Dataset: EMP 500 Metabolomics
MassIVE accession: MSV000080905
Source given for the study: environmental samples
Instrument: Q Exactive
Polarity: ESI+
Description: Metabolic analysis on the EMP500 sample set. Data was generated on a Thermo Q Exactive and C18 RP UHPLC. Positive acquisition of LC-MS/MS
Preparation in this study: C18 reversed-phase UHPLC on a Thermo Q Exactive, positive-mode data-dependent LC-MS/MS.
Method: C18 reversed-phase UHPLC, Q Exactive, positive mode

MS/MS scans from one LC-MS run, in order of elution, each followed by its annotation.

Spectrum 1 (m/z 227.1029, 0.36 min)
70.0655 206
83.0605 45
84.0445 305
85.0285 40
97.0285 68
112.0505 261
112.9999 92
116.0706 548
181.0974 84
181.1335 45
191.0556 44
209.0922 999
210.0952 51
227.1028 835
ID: C10H15N2O4+; most likely C10H14N2O4 as [M+H]+. No structure assigned. Estimated probability 0.95.
Peaks:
- 227.1028 precursor
- 209.0922 C10H13N2O3+ loss of H2O
- 181.0974 C9H13N2O2+ loss of CH2O2
- 116.0706 C5H10NO2+
- 97.0285 C5H5O2+
- 85.0285 C4H5O2+
- 84.0445 C4H6NO+
- 83.0605 C4H7N2+
- 70.0655 C4H8N+

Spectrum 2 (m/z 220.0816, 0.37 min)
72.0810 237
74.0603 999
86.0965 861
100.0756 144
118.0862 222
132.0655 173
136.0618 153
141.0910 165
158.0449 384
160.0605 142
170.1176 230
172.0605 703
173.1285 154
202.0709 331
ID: C8H14NO6+; most likely C8H13NO6 as [M+H]+. No structure assigned. Estimated probability 0.92.
Peaks:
- 202.0709 C8H12NO5+ loss of H2O
- 172.0605 C7H10NO4+ loss of CH4O2
- 160.0605 C6H10NO4+ loss of C2H4O2
- 158.0449 C6H8NO4+ loss of C2H6O2
- 132.0655 C5H10NO3+ loss of C3H4O3
- 118.0862 C5H12NO2+
- 100.0756 C5H10NO+
- 86.0965 C5H12N+
- 74.0603 C3H8NO+
- 72.0810 C4H10N+

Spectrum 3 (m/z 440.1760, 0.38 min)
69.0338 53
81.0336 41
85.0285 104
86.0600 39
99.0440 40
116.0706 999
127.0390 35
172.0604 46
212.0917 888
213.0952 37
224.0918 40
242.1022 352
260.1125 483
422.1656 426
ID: Ion formula C17H30NO12+; adduct and structure open. Estimated probability 1.00.
Peaks:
- 422.1656 C17H28NO11+ loss of H2O
- 260.1125 C11H18NO6+
- 242.1022 C11H16NO5+
- 212.0917 C10H14NO4+
- 172.0604 C7H10NO4+
- 116.0706 C5H10NO2+
- 99.0440 C5H7O2+
- 85.0285 C4H5O2+
- 81.0336 C5H5O+
- 69.0338 C4H5O+

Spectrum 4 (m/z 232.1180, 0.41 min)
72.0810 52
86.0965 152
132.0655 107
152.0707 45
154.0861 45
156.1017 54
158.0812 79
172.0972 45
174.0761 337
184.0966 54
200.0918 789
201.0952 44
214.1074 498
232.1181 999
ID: Ion formula C10H18NO5+; adduct and structure open. Estimated probability 0.94.
Peaks:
- 232.1181 precursor
- 214.1074 C10H16NO4+ loss of H2O
- 200.0918 C9H14NO4+ loss of CH4O
- 184.0966 C9H14NO3+ loss of CH4O2
- 174.0761 C7H12NO4+ loss of C3H6O
- 172.0972 C8H14NO3+ loss of C2H4O2
- 158.0812 C7H12NO3+ loss of C3H6O2
- 156.1017 C8H14NO2+ loss of C2H4O3
- 154.0861 C8H12NO2+ loss of C2H6O3
- 152.0707 C8H10NO2+ loss of C2H8O3
- 132.0655 C5H10NO3+
- 86.0965 C5H12N+
- 72.0810 C4H10N+

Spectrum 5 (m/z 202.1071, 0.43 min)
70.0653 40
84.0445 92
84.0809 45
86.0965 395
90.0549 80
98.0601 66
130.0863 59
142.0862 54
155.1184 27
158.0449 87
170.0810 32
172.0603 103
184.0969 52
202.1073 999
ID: Ion formula C9H16NO4+; adduct and structure open. Estimated probability 0.98.
Peaks:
- 202.1073 precursor
- 184.0969 C9H14NO3+ loss of H2O
- 172.0603 C7H10NO4+ loss of C2H6
- 170.0810 C8H12NO3+ loss of CH4O
- 158.0449 C6H8NO4+ loss of C3H8
- 142.0862 C7H12NO2+ loss of C2H4O2
- 130.0863 C6H12NO2+ loss of C3H4O2
- 98.0601 C5H8NO+
- 90.0549 C3H8NO2+
- 86.0965 C5H12N+
- 84.0809 C5H10N+
- 84.0445 C4H6NO+
- 70.0653 C4H8N+

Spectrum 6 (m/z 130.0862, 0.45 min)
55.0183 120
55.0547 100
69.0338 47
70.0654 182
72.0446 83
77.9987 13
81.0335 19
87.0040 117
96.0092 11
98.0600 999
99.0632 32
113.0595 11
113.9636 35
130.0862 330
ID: Ion formula C6H12NO2+; adduct and structure open. Estimated probability 1.00.
Peaks:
- 130.0862 precursor
- 98.0600 C5H8NO+ loss of CH4O
- 72.0446 C3H6NO+ loss of C3H6O
- 70.0654 C4H8N+ loss of C2H4O2
- 69.0338 C4H5O+ loss of C2H7NO
- 55.0547 C4H7+ loss of C2H5NO2
- 55.0183 C3H3O+ loss of C3H9NO

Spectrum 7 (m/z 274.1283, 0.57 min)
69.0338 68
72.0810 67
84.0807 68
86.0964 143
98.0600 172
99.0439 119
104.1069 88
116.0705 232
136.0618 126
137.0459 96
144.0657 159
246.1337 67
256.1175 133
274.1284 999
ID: Ion formula C12H20NO6+; adduct and structure open. Estimated probability 0.99.
Peaks:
- 274.1284 precursor
- 256.1175 C12H18NO5+ loss of H2O
- 246.1337 C11H20NO5+ loss of CO
- 144.0657 C6H10NO3+
- 116.0705 C5H10NO2+
- 104.1069 C5H14NO+
- 99.0439 C5H7O2+
- 98.0600 C5H8NO+
- 86.0964 C5H12N+
- 84.0807 C5H10N+
- 72.0810 C4H10N+
- 69.0338 C4H5O+

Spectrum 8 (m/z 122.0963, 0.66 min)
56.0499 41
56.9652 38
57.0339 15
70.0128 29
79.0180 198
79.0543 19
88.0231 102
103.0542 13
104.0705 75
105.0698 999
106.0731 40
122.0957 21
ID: Ion formula C8H12N+; adduct and structure open. Estimated probability 1.00.
Peaks:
- 122.0957 precursor
- 105.0698 C8H9+ loss of NH3
- 56.0499 C3H6N+ loss of C5H6

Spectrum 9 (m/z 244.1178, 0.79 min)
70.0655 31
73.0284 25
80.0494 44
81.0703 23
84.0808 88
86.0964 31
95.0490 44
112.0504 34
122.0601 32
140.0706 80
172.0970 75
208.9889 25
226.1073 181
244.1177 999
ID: Best ion formula, uncertain: C11H18NO5+. Estimated probability 0.84.
Peaks:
- 244.1177 precursor
- 226.1073 C11H16NO4+ loss of H2O
- 172.0970 C8H14NO3+ loss of C3H4O2
- 140.0706 C7H10NO2+
- 122.0601 C7H8NO+
- 95.0490 C6H7O+
- 86.0964 C5H12N+
- 84.0808 C5H10N+
- 81.0703 C6H9+
- 80.0494 C5H6N+
- 73.0284 C3H5O2+
- 70.0655 C4H8N+

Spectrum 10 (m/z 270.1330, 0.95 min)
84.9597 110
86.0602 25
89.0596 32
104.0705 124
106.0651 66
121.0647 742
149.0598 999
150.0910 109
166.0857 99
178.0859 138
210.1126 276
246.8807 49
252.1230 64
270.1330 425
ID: C13H20NO5+; most likely C13H19NO5 as [M+H]+. No structure assigned. Estimated probability 0.99.
Peaks:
- 270.1330 precursor
- 252.1230 C13H18NO4+ loss of H2O
- 210.1126 C11H16NO3+ loss of C2H4O2
- 178.0859 C10H12NO2+ loss of C3H8O3
- 166.0857 C9H12NO2+
- 150.0910 C9H12NO+
- 149.0598 C9H9O2+
- 121.0647 C8H9O+
- 106.0651 C7H8N+
- 104.0705 C4H10NO2+
Chance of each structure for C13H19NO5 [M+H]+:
- COC(=O)C(NCC(O)C(O)CO)c1ccccc1 (in silico): 0.14
- O=C(O)C(Cc1ccccc1)NCC(O)C(O)CO: 0.04
- other: 0.82

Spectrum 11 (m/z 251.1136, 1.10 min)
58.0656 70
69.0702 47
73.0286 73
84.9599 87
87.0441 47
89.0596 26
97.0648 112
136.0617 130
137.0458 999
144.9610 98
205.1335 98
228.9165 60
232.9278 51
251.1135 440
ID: C11H15N4O3+; most likely C11H14N4O3 as [M+H]+. No structure assigned. Estimated probability 0.92.
Peaks:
- 251.1135 precursor
- 137.0458 C5H5N4O+
- 97.0648 C6H9O+
- 87.0441 C4H7O2+
- 73.0286 C3H5O2+
- 69.0702 C5H9+
- 58.0656 C3H8N+

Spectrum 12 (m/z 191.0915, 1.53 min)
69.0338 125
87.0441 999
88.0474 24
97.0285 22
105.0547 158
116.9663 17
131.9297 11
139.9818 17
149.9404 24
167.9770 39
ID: C8H15O5+; most likely C8H14O5 as [M+H]+. No structure assigned. Estimated probability 0.96.
Peaks:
- 105.0547 C4H9O3+ loss of C4H6O2
- 87.0441 C4H7O2+
- 69.0338 C4H5O+
Chance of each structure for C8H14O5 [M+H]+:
- CC(O)CC(=O)OC(C)CC(=O)O: 0.20
- other: 0.80
